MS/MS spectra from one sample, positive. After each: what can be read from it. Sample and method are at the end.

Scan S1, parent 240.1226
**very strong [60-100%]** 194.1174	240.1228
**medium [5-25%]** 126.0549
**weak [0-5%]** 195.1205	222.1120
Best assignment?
Ion C12H18NO4+, likely [M+H]+ of C12H17NO4; structure open. Class: Carboxylic acids and derivatives. (p = 1.00). tR 140 s.
Annotated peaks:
m/z 240.1228 C12H18NO4+ (precursor)
m/z 222.1120 C12H16NO3+ (loss of H2O)
m/z 194.1174 C11H16NO2+ (loss of CH2O2)
m/z 126.0549 C6H8NO2+ (loss of C6H10O2)

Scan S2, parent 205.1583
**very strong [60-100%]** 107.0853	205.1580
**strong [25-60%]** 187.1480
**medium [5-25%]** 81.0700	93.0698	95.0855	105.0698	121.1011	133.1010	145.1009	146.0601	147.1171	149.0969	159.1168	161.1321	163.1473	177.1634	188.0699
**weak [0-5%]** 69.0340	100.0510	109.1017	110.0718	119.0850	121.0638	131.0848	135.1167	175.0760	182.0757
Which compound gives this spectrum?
Ion formula C14H21O+; adduct and structure open. (p = 1.00). tR 157 s.
Annotated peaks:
m/z 205.1580 C14H21O+ (precursor)
m/z 187.1480 C14H19+ (loss of H2O)
m/z 177.1634 C13H21+ (loss of CO)
m/z 163.1473 C12H19+ (loss of C2H2O)
m/z 161.1321 C12H17+ (loss of C2H4O)
m/z 159.1168 C12H15+ (loss of C2H6O)
m/z 149.0969 C10H13O+ (loss of C4H8)
m/z 147.1171 C11H15+ (loss of C3H6O)
m/z 145.1009 C11H13+ (loss of C3H8O)
m/z 135.1167 C10H15+ (loss of C4H6O)
m/z 133.1010 C10H13+ (loss of C4H8O)
m/z 131.0848 C10H11+ (loss of C4H10O)
m/z 121.1011 C9H13+ (loss of C5H8O)
m/z 121.0638 C8H9O+ (loss of C6H12)
m/z 119.0850 C9H11+ (loss of C5H10O)
m/z 109.1017 C8H13+ (loss of C6H8O)
m/z 107.0853 C8H11+ (loss of C6H10O)
m/z 105.0698 C8H9+ (loss of C6H12O)
m/z 95.0855 C7H11+ (loss of C7H10O)
m/z 93.0698 C7H9+ (loss of C7H12O)
m/z 81.0700 C6H9+ (loss of C8H12O)
m/z 69.0340 C4H5O+ (loss of C10H16)

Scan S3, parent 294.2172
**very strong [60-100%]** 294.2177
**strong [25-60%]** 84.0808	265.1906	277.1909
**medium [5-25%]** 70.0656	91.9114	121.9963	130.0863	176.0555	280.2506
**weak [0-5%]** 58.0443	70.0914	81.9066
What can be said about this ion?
Best ion formula, uncertain: C16H28N3O2+. (p = 0.87). tR 130 s.
Annotated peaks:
m/z 294.2177 C16H28N3O2+ (precursor)
m/z 277.1909 C16H25N2O2+ (loss of NH3)
m/z 265.1906 C15H25N2O2+ (loss of CH3N)
m/z 130.0863 C6H12NO2+ (loss of C10H16N2)
m/z 84.0808 C5H10N+
m/z 70.0656 C4H8N+

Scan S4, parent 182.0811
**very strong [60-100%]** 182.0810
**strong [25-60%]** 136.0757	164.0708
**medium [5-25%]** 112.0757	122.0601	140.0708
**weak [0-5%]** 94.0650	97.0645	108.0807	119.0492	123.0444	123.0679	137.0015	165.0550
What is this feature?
Ion C9H12NO3+, likely [M+H]+ of C9H11NO3; structure open. (p = 0.93). tR 134 s.
Annotated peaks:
m/z 182.0810 C9H12NO3+ (precursor)
m/z 165.0550 C9H9O3+ (loss of NH3)
m/z 164.0708 C9H10NO2+ (loss of H2O)
m/z 140.0708 C7H10NO2+ (loss of C2H2O)
m/z 136.0757 C8H10NO+ (loss of CH2O2)
m/z 123.0444 C7H7O2+ (loss of C2H5NO)
m/z 122.0601 C7H8NO+ (loss of C2H4O2)
m/z 119.0492 C8H7O+ (loss of CH5NO2)
m/z 112.0757 C6H10NO+ (loss of C3H2O2)
m/z 108.0807 C7H10N+ (loss of C2H2O3)
m/z 97.0645 C6H9O+ (loss of C3H3NO2)
m/z 94.0650 C6H8N+ (loss of C3H4O3)

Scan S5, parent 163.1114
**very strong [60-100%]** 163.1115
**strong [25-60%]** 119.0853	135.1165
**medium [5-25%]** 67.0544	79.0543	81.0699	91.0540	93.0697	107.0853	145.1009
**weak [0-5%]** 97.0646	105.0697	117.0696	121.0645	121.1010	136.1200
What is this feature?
Ion formula C11H15O+; adduct and structure open. (p = 1.00). tR 160 s.
Annotated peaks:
m/z 163.1115 C11H15O+ (precursor)
m/z 145.1009 C11H13+ (loss of H2O)
m/z 135.1165 C10H15+ (loss of CO)
m/z 121.1010 C9H13+ (loss of C2H2O)
m/z 121.0645 C8H9O+ (loss of C3H6)
m/z 119.0853 C9H11+ (loss of C2H4O)
m/z 117.0696 C9H9+ (loss of C2H6O)
m/z 107.0853 C8H11+ (loss of C3H4O)
m/z 105.0697 C8H9+ (loss of C3H6O)
m/z 97.0646 C6H9O+ (loss of C5H6)
m/z 93.0697 C7H9+ (loss of C4H6O)
m/z 91.0540 C7H7+ (loss of C4H8O)
m/z 81.0699 C6H9+ (loss of C5H6O)
m/z 79.0543 C6H7+ (loss of C5H8O)
m/z 67.0544 C5H7+ (loss of C6H8O)

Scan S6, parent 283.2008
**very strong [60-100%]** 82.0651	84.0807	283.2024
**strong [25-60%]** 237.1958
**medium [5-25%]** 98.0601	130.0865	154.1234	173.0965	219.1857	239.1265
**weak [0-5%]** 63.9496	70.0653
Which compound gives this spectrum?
Ion formula C15H27N2O3+; adduct and structure open. Class: Carboxylic acids and derivatives. (p = 0.96). tR 158 s.
Annotated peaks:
m/z 283.2024 C15H27N2O3+ (precursor)
m/z 237.1958 C14H25N2O+ (loss of CH2O2)
m/z 219.1857 C14H23N2+ (loss of CH2O2 + H2O)
m/z 173.0965 C12H13O+ (loss of C3H14N2O2)
m/z 154.1234 C9H16NO+ (loss of C6H11NO2)
m/z 130.0865 C6H12NO2+ (loss of C9H15NO)
m/z 98.0601 C5H8NO+ (loss of C10H19NO2)
m/z 84.0807 C5H10N+ (loss of C10H17NO3)
m/z 82.0651 C5H8N+

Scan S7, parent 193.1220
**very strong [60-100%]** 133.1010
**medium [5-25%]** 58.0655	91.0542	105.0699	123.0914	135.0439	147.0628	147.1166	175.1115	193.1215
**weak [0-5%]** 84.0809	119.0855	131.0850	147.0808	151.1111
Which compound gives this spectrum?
Ion formula C12H17O2+; adduct and structure open. (p = 1.00). tR 148 s.
Annotated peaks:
m/z 193.1215 C12H17O2+ (precursor)
m/z 175.1115 C12H15O+ (loss of H2O)
m/z 147.1166 C11H15+ (loss of CH2O2)
m/z 135.0439 C8H7O2+ (loss of C4H10)
m/z 133.1010 C10H13+ (loss of C2H4O2)
m/z 105.0699 C8H9+ (loss of C4H8O2)
m/z 91.0542 C7H7+ (loss of C5H10O2)

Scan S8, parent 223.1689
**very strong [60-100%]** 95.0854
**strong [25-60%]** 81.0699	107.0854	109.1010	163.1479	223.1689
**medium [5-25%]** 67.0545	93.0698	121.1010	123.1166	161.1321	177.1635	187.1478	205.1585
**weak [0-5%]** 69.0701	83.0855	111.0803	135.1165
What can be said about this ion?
Ion formula C14H23O2+; adduct and structure open. (p = 1.00). tR 156 s.
Annotated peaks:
m/z 223.1689 C14H23O2+ (precursor)
m/z 205.1585 C14H21O+ (loss of H2O)
m/z 187.1478 C14H19+ (loss of 2 H2O)
m/z 177.1635 C13H21+ (loss of CH2O2)
m/z 163.1479 C12H19+ (loss of C2H4O2)
m/z 161.1321 C12H17+ (loss of C2H6O2)
m/z 135.1165 C10H15+ (loss of C4H8O2)
m/z 123.1166 C9H15+ (loss of C5H8O2)
m/z 121.1010 C9H13+ (loss of C5H10O2)
m/z 109.1010 C8H13+ (loss of C6H10O2)
m/z 107.0854 C8H11+ (loss of C6H12O2)
m/z 95.0854 C7H11+ (loss of C7H12O2)
m/z 93.0698 C7H9+ (loss of C7H14O2)
m/z 83.0855 C6H11+ (loss of C8H12O2)
m/z 81.0699 C6H9+ (loss of C8H14O2)
m/z 69.0701 C5H9+ (loss of C9H14O2)
m/z 67.0545 C5H7+ (loss of C9H16O2)

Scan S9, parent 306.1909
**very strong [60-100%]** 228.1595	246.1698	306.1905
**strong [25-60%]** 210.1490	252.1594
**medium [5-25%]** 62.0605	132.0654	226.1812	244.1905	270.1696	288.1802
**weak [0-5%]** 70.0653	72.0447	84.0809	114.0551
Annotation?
Ion C14H28NO6+, likely [M+H]+ of C14H27NO6; structure open. (p = 0.99). tR 136 s.
Annotated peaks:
m/z 306.1905 C14H28NO6+ (precursor)
m/z 288.1802 C14H26NO5+ (loss of H2O)
m/z 270.1696 C14H24NO4+ (loss of 2 H2O)
m/z 252.1594 C14H22NO3+ (loss of 3 H2O)
m/z 246.1698 C12H24NO4+ (loss of C2H4O2)
m/z 244.1905 C13H26NO3+ (loss of CH2O3)
m/z 228.1595 C12H22NO3+ (loss of C2H6O3)
m/z 210.1490 C12H20NO2+ (loss of C2H8O4)
m/z 132.0654 C5H10NO3+ (loss of C9H18O3)
m/z 84.0809 C5H10N+
m/z 72.0447 C3H6NO+
m/z 62.0605 C2H8NO+

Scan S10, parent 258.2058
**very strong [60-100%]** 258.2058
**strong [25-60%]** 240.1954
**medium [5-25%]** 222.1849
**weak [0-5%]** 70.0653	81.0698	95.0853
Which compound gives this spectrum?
Ion C14H28NO3+, likely [M+H]+ of C14H27NO3; structure open. (p = 0.95). tR 159 s.
Annotated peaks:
m/z 258.2058 C14H28NO3+ (precursor)
m/z 240.1954 C14H26NO2+ (loss of H2O)
m/z 222.1849 C14H24NO+ (loss of 2 H2O)
m/z 95.0853 C7H11+ (loss of C7H17NO3)
m/z 70.0653 C4H8N+ (loss of C10H20O3)
Possible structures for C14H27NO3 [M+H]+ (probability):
CC1NC(CCCCCCCC(=O)O)CCC1O, p=0.21
something else, p=0.79

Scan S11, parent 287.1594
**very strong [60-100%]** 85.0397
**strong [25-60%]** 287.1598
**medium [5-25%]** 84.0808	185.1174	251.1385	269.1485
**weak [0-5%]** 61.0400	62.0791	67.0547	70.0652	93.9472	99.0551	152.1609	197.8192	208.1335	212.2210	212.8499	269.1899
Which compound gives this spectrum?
Ion C13H23N2O5+, likely [M+H]+ of C13H22N2O5; structure open. (p = 0.81). tR 155 s.
Annotated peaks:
m/z 287.1598 C13H23N2O5+ (precursor)
m/z 269.1485 C13H21N2O4+ (loss of H2O)
m/z 251.1385 C13H19N2O3+ (loss of 2 H2O)
m/z 208.1335 C12H18NO2+ (loss of CH5NO3)
m/z 185.1174 C10H17O3+ (loss of C3H6N2O2)
m/z 99.0551 C4H7N2O+ (loss of C9H16O4)
m/z 85.0397 C3H5N2O+
m/z 84.0808 C5H10N+
Possible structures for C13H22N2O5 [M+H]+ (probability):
O=C(O)CCCCCCCC(C(=O)O)C1CNC(=O)N1 (in silico), p=0.13
something else, p=0.87

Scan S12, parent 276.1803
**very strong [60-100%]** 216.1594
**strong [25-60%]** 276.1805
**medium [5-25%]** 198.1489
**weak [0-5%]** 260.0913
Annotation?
Ion C13H26NO5+, likely [M+H]+ of C13H25NO5; structure open. (p = 0.95). tR 136 s.
Annotated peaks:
m/z 276.1805 C13H26NO5+ (precursor)
m/z 216.1594 C11H22NO3+ (loss of C2H4O2)
m/z 198.1489 C11H20NO2+ (loss of C2H6O3)

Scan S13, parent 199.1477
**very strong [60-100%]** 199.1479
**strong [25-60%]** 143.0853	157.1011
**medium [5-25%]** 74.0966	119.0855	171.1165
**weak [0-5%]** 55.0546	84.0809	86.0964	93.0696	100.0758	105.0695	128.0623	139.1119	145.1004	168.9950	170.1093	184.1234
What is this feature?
Ion formula C15H19+; adduct and structure open. (p = 1.00). tR 157 s.
Annotated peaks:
m/z 199.1479 C15H19+ (precursor)
m/z 171.1165 C13H15+ (loss of C2H4)
m/z 157.1011 C12H13+ (loss of C3H6)
m/z 145.1004 C11H13+ (loss of C4H6)
m/z 143.0853 C11H11+ (loss of C4H8)
m/z 119.0855 C9H11+ (loss of C6H8)
m/z 105.0695 C8H9+ (loss of C7H10)
m/z 93.0696 C7H9+ (loss of C8H10)
m/z 55.0546 C4H7+ (loss of C11H12)

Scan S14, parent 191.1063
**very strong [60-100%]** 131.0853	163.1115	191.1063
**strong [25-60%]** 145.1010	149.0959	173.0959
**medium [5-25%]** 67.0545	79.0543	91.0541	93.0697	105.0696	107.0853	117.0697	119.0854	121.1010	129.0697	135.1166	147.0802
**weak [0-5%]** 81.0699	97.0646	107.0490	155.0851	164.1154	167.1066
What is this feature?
Ion formula C12H15O2+; adduct and structure open. (p = 1.00). tR 160 s.
Annotated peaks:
m/z 191.1063 C12H15O2+ (precursor)
m/z 173.0959 C12H13O+ (loss of H2O)
m/z 163.1115 C11H15O+ (loss of CO)
m/z 155.0851 C12H11+ (loss of 2 H2O)
m/z 149.0959 C10H13O+ (loss of C2H2O)
m/z 147.0802 C10H11O+ (loss of C2H4O)
m/z 145.1010 C11H13+ (loss of CH2O2)
m/z 135.1166 C10H15+ (loss of C2O2)
m/z 131.0853 C10H11+ (loss of C2H4O2)
m/z 129.0697 C10H9+ (loss of C2H6O2)
m/z 121.1010 C9H13+ (loss of C3H2O2)
m/z 119.0854 C9H11+ (loss of C3H4O2)
m/z 117.0697 C9H9+ (loss of C3H6O2)
m/z 107.0853 C8H11+ (loss of C4H4O2)
m/z 105.0696 C8H9+ (loss of C4H6O2)
m/z 93.0697 C7H9+ (loss of C5H6O2)
m/z 91.0541 C7H7+ (loss of C5H8O2)
m/z 79.0543 C6H7+ (loss of C6H8O2)
m/z 67.0545 C5H7+ (loss of C7H8O2)

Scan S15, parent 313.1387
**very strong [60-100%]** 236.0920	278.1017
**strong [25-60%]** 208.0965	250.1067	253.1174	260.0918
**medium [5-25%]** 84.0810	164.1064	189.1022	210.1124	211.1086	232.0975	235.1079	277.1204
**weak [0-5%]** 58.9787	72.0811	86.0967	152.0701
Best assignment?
Ion formula C14H21N2O6+; adduct and structure open. Class: Carboxylic acids and derivatives. (p = 0.99). tR 140 s.
Annotated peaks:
m/z 278.1017 C14H16NO5+ (loss of H2O + NH3)
m/z 260.0918 C14H14NO4+ (loss of 2 H2O + NH3)
m/z 253.1174 C12H17N2O4+ (loss of C2H4O2)
m/z 250.1067 C13H16NO4+ (loss of CH5NO2)
m/z 236.0920 C12H14NO4+ (loss of C2H7NO2)
m/z 235.1079 C12H15N2O3+ (loss of C2H6O3)
m/z 232.0975 C13H14NO3+ (loss of CH7NO3)
m/z 210.1124 C11H16NO3+ (loss of C3H5NO3)
m/z 208.0965 C11H14NO3+ (loss of C3H7NO3)
m/z 189.1022 C11H13N2O+ (loss of C3H8O5)
m/z 164.1064 C10H14NO+ (loss of C4H7NO5)
m/z 152.0701 C8H10NO2+ (loss of C6H11NO4)
m/z 86.0967 C5H12N+
m/z 84.0810 C5H10N+
m/z 72.0811 C4H10N+

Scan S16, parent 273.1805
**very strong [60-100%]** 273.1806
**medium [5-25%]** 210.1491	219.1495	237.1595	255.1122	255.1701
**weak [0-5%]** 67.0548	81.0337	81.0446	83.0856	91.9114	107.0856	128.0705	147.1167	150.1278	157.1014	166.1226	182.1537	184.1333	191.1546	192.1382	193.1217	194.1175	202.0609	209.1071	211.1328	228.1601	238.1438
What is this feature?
Ion C13H25N2O4+, likely [M+H]+ of C13H24N2O4; structure open. (p = 0.87). tR 146 s.
Annotated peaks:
m/z 273.1806 C13H25N2O4+ (precursor)
m/z 255.1701 C13H23N2O3+ (loss of H2O)
m/z 238.1438 C13H20NO3+ (loss of H2O + NH3)
m/z 237.1595 C13H21N2O2+ (loss of 2 H2O)
m/z 228.1601 C12H22NO3+ (loss of CH3NO)
m/z 219.1495 C13H19N2O+ (loss of 3 H2O)
m/z 211.1328 C12H19O3+ (loss of CH6N2O)
m/z 210.1491 C12H20NO2+ (loss of CH5NO2)
m/z 194.1175 C11H16NO2+ (loss of C2H9NO2)
m/z 193.1217 C12H17O2+ (loss of CH8N2O2)
m/z 192.1382 C12H18NO+ (loss of CH7NO3)
m/z 191.1546 C12H19N2+ (loss of CH6O4)
m/z 184.1333 C10H18NO2+ (loss of C3H7NO2)
m/z 182.1537 C11H20NO+ (loss of C2H5NO3)
m/z 166.1226 C10H16NO+ (loss of C3H9NO3)
m/z 157.1014 C12H13+ (loss of CH12N2O4)
m/z 150.1278 C10H16N+ (loss of C3H9NO4)
m/z 147.1167 C11H15+ (loss of C2H10N2O4)
m/z 128.0705 C6H10NO2+ (loss of C7H15NO2)
m/z 107.0856 C8H11+ (loss of C5H14N2O4)
m/z 83.0856 C6H11+ (loss of C7H14N2O4)
m/z 81.0446 C4H5N2+ (loss of C9H20O4)
m/z 81.0337 C5H5O+ (loss of C8H20N2O3)
m/z 67.0548 C5H7+

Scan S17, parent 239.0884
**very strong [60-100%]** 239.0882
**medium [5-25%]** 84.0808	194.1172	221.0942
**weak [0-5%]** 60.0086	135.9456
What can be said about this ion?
Not annotated. tR 156 s.

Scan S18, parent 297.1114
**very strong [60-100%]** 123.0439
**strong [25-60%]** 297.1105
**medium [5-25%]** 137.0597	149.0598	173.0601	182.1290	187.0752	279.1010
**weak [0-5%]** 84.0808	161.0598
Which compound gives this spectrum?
Ion formula C18H17O4+; adduct and structure open. (p = 1.00). tR 145 s.
Annotated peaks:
m/z 297.1105 C18H17O4+ (precursor)
m/z 279.1010 C18H15O3+ (loss of H2O)
m/z 187.0752 C12H11O2+ (loss of C6H6O2)
m/z 173.0601 C11H9O2+ (loss of C7H8O2)
m/z 149.0598 C9H9O2+ (loss of C9H8O2)
m/z 137.0597 C8H9O2+ (loss of C10H8O2)
m/z 123.0439 C7H7O2+ (loss of C11H10O2)

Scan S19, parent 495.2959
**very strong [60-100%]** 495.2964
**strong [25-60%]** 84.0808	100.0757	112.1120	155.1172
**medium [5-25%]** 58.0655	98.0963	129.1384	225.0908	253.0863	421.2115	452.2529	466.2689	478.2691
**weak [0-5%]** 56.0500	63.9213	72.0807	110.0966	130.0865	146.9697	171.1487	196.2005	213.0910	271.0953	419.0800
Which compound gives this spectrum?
Ion C28H39N4O4+, likely [M+H]+ of C28H38N4O4; structure open. (p = 0.92). tR 149 s.
Annotated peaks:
m/z 495.2964 C28H39N4O4+ (precursor)
m/z 478.2691 C28H36N3O4+ (loss of NH3)
m/z 466.2689 C27H36N3O4+ (loss of CH3N)
m/z 452.2529 C26H34N3O4+ (loss of C2H5N)
m/z 421.2115 C25H29N2O4+ (loss of C3H10N2)
m/z 253.0863 C16H13O3+
m/z 225.0908 C15H13O2+
m/z 213.0910 C14H13O2+
m/z 171.1487 C9H19N2O+
m/z 155.1172 C8H15N2O+
m/z 130.0865 C6H12NO2+
m/z 129.1384 C7H17N2+
m/z 112.1120 C7H14N+
m/z 110.0966 C7H12N+
m/z 100.0757 C5H10NO+
m/z 98.0963 C6H12N+
m/z 84.0808 C5H10N+
m/z 72.0807 C4H10N+
m/z 58.0655 C3H8N+
m/z 56.0500 C3H6N+
Possible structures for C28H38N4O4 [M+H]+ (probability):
O=C1CC2NCCCNCCCCN(CCCN1)C(=O)CCc1ccc(O)c(c1)Oc1ccc2cc1 (in silico), p=0.13
O=C1CC(c2ccc(O)cc2)NCCCNCCCCN(C(=O)C=Cc2ccc(O)cc2)CCCN1, p=0.03
something else, p=0.84

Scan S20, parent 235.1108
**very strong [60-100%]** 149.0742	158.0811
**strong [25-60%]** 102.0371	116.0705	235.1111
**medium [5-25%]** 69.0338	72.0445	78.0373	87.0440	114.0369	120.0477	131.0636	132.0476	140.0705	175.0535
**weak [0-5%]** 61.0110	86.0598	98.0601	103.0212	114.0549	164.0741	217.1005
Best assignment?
Ion C9H19N2O3S+, likely [M+H]+ of C9H18N2O3S; structure open. (p = 0.95). tR 146 s.
Annotated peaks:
m/z 235.1111 C9H19N2O3S+ (precursor)
m/z 175.0535 C6H11N2O2S+ (loss of C3H8O)
m/z 164.0741 C6H14NO2S+ (loss of C3H5NO)
m/z 158.0811 C7H12NO3+ (loss of C2H7NS)
m/z 149.0742 C5H13N2OS+ (loss of C4H6O2)
m/z 140.0705 C7H10NO2+ (loss of C2H9NOS)
m/z 132.0476 C5H10NOS+ (loss of C4H9NO2)
m/z 131.0636 C5H11N2S+ (loss of C4H8O3)
m/z 120.0477 C4H10NOS+ (loss of C5H9NO2)
m/z 116.0705 C5H10NO2+ (loss of C4H9NOS)
m/z 114.0369 C5H8NS+ (loss of C4H11NO3)
m/z 102.0371 C4H8NS+ (loss of C5H11NO3)
m/z 87.0440 C4H7O2+ (loss of C5H12N2OS)
m/z 78.0373 C2H8NS+ (loss of C7H11NO3)
m/z 72.0445 C3H6NO+ (loss of C6H13NO2S)
m/z 69.0338 C4H5O+ (loss of C5H14N2O2S)
m/z 61.0110 C2H5S+ (loss of C7H14N2O3)
Possible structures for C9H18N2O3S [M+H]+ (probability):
CC(O)CC(=O)NCCC(=O)NCCS (in silico), p=0.13
something else, p=0.87

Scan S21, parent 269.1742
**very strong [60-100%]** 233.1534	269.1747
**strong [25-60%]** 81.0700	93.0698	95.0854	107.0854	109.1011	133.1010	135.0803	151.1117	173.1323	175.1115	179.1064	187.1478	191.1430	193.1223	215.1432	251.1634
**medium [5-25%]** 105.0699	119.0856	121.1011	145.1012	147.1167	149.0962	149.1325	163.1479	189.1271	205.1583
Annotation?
Ion C15H25O4+, likely [M+H]+ of C15H24O4; structure open. (p = 0.88). tR 143 s.
Annotated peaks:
m/z 269.1747 C15H25O4+ (precursor)
m/z 251.1634 C15H23O3+ (loss of H2O)
m/z 233.1534 C15H21O2+ (loss of 2 H2O)
m/z 215.1432 C15H19O+ (loss of 3 H2O)
m/z 205.1583 C14H21O+ (loss of CH2O2 + H2O)
m/z 193.1223 C12H17O2+ (loss of C3H8O2)
m/z 191.1430 C13H19O+ (loss of C2H6O3)
m/z 189.1271 C13H17O+ (loss of C2H8O3)
m/z 187.1478 C14H19+ (loss of CH6O4)
m/z 179.1064 C11H15O2+ (loss of C4H10O2)
m/z 175.1115 C12H15O+ (loss of C3H10O3)
m/z 173.1323 C13H17+ (loss of C2H8O4)
m/z 163.1479 C12H19+ (loss of C3H6O4)
m/z 151.1117 C10H15O+ (loss of C5H10O3)
m/z 149.1325 C11H17+ (loss of C4H8O4)
m/z 149.0962 C10H13O+ (loss of C5H12O3)
m/z 147.1167 C11H15+ (loss of C4H10O4)
m/z 145.1012 C11H13+ (loss of C4H12O4)
m/z 135.0803 C9H11O+ (loss of C6H14O3)
m/z 133.1010 C10H13+ (loss of C5H12O4)
m/z 121.1011 C9H13+ (loss of C6H12O4)
m/z 119.0856 C9H11+ (loss of C6H14O4)
m/z 109.1011 C8H13+ (loss of C7H12O4)
m/z 107.0854 C8H11+ (loss of C7H14O4)
m/z 105.0699 C8H9+ (loss of C7H16O4)
m/z 95.0854 C7H11+ (loss of C8H14O4)
m/z 93.0698 C7H9+ (loss of C8H16O4)
m/z 81.0700 C6H9+ (loss of C9H16O4)
Possible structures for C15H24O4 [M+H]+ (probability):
Deoxydihydro-artemisinin, CC1CCC2C(C)C(O)OC3OC4(C)CCC1C32O4, p=0.10
CC1CCC2C(C)COC3OC4(C)CCC1C32OO4, p=0.03
something else, p=0.87

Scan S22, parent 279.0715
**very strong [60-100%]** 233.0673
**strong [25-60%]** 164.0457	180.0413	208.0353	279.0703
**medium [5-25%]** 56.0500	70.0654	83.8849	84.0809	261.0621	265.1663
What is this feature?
Not annotated. tR 125 s.

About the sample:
Source: Mus musculus
MS platform: Q Exactive
Study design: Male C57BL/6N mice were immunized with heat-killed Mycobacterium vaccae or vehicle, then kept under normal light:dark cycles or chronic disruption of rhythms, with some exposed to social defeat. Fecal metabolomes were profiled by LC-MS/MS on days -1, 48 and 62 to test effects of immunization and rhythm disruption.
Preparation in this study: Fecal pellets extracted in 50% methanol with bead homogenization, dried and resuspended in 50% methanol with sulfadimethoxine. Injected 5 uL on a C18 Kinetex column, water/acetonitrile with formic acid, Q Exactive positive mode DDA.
Run details: method: C18 reverse phase, positive mode, Q Exactive; setting: normal light:dark cycle; treatment: heat-killed Mycobacterium vaccae immunization (vs vehicle); time: day 48; material: feces; strain: C57BL/6N; social defeat: SD; latitude and longitude as deposited: 40.10 N, 107.25 W
Dataset: ONR Primary - Stool
Tags: GNPS, stool, sleep, metabolomics
